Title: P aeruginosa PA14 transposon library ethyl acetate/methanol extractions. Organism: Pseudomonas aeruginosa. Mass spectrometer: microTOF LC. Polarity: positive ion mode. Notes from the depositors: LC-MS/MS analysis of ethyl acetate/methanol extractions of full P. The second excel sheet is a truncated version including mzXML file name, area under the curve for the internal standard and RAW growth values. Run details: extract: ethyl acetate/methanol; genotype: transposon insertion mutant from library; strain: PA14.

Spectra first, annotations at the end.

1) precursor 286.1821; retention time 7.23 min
Weak (up to 5%):
77.039 [C6H5+] 113.057 158.090 161.047 172.063 189.075 200.084 201.084 202.078 204.101 [C12H14NO2+] 224.101 242.161 284.189 284.300
Medium (5 to 20%):
146.060 [C9H8NO+] 147.070 159.070 162.057 174.059 176.071 [C10H10NO2+] 187.063 188.073 [C11H10NO2+] 203.088 214.082 270.196
Strong (20 to 50%):
175.062
Very strong (over 50%):
186.055 [C11H8NO2+] 286.181 [precursor]
2) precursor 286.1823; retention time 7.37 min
Weak (up to 5%):
103.055 [C8H7+] 106.065 [C7H8N+] 119.071 121.054 142.063 [C10H8N+] 164.050 198.092 [C13H12NO+] 199.103 203.080 216.108 270.130
Medium (5 to 20%):
146.056 147.066 158.055 159.071 174.052 176.063 184.078 185.077 187.050 188.071 [C11H10NO2+] 189.080 190.079 200.067 202.080
Very strong (over 50%):
175.062 186.054 [C11H8NO2+] 286.178 [precursor]
3) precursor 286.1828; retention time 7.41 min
Weak (up to 5%):
186.195 200.084 202.083 284.320
Medium (5 to 20%):
117.056 145.050 146.055 147.068 159.064 172.073 174.057 174.804 176.065 184.073 187.056 188.065 189.079 197.076 198.080 199.085 201.078 227.096 231.110 244.008 284.212
Very strong (over 50%):
175.063 186.054 [C11H8NO2+]
4) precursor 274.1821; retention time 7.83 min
Weak (up to 5%):
154.068 172.078 187.060 230.123
Medium (5 to 20%):
119.072 147.071 162.057 [C9H8NO2+] 163.064 169.965 173.087 174.073 176.068 177.068 186.057 188.069 [C11H10NO2+] 200.068 202.084 272.326
Strong (20 to 50%):
159.069 272.195
Very strong (over 50%):
175.063 274.182 [precursor]
5) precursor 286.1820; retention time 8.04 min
Weak (up to 5%):
77.038 [C6H5+] 117.063 119.078 142.060 158.057 162.052 180.074 185.086 187.061 198.092 [C13H12NO+] 201.075 213.075 269.169 284.341
Medium (5 to 20%):
146.059 [C9H8NO+] 174.048 176.062 177.067 184.081 189.076 200.070 [C12H10NO2+] 202.090 214.086 [C13H12NO2+] 284.185
Strong (20 to 50%):
188.069 [C11H10NO2+]
Very strong (over 50%):
175.063 186.054 [C11H8NO2+] 286.178 [precursor]

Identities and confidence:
1 (286.1821): Ion C18H24NO2+, likely [M+H]+ of C18H23NO2; structure open. Class: Quinolines and derivatives.
Structure candidates for C18H23NO2 [M+H]+, most likely first: 1-hydroxy-2-(non-1-en-1-yl)quinolin-4-one, CCCCCCCC=Cc1cc(=O)c2ccccc2n1O (30%) | CCCCCCCC=Cc1[nH]c2ccccc2c(=O)c1O (in silico) (12%) | not listed (58%)
2 (286.1823): Ion C18H24NO2+, likely [M+H]+ of C18H23NO2; structure open. Class: Quinolines and derivatives.
Structure candidates for C18H23NO2 [M+H]+, most likely first: 1-hydroxy-2-(non-1-en-1-yl)quinolin-4-one, CCCCCCCC=Cc1cc(=O)c2ccccc2n1O (30%) | CCCCCCCC=Cc1[nH]c2ccccc2c(=O)c1O (in silico) (12%) | not listed (58%)
3 (286.1828): Ion C18H24NO2+, likely [M+H]+ of C18H23NO2; structure open. (p = 0.94).
Structure candidates for C18H23NO2 [M+H]+, most likely first: 1-hydroxy-2-(non-1-en-1-yl)quinolin-4-one, CCCCCCCC=Cc1cc(=O)c2ccccc2n1O (19%) | CCCCCCCC=Cc1[nH]c2ccccc2c(=O)c1O (in silico) (9%) | not listed (72%)
4 (274.1821): Ion C17H24NO2+, likely [M+H]+ of C17H23NO2; structure open. Class: Quinolines and derivatives.
Structure candidates for C17H23NO2 [M+H]+, most likely first: 1-hydroxy-2-octylquinolin-4-one, CCCCCCCCc1cc(=O)c2ccccc2n1O (14%) | 3-hydroxy-2-octyl-1H-quinolin-4-one, CCCCCCCCc1nc2ccccc2c(O)c1O (in silico) (7%) | 2-heptyl-1-methoxy-4(1H)-quinolinone, CCCCCCCc1cc(=O)c2ccccc2n1OC (6%) | not listed (73%)
5 (286.1820): Ion C18H24NO2+, likely [M+H]+ of C18H23NO2; structure open. Class: Quinolines and derivatives. (p = 0.92).
Structure candidates for C18H23NO2 [M+H]+, most likely first: 1-hydroxy-2-(non-1-en-1-yl)quinolin-4-one, CCCCCCCC=Cc1cc(=O)c2ccccc2n1O (30%) | CCCCCCCC=Cc1[nH]c2ccccc2c(=O)c1O (in silico) (12%) | not listed (58%)
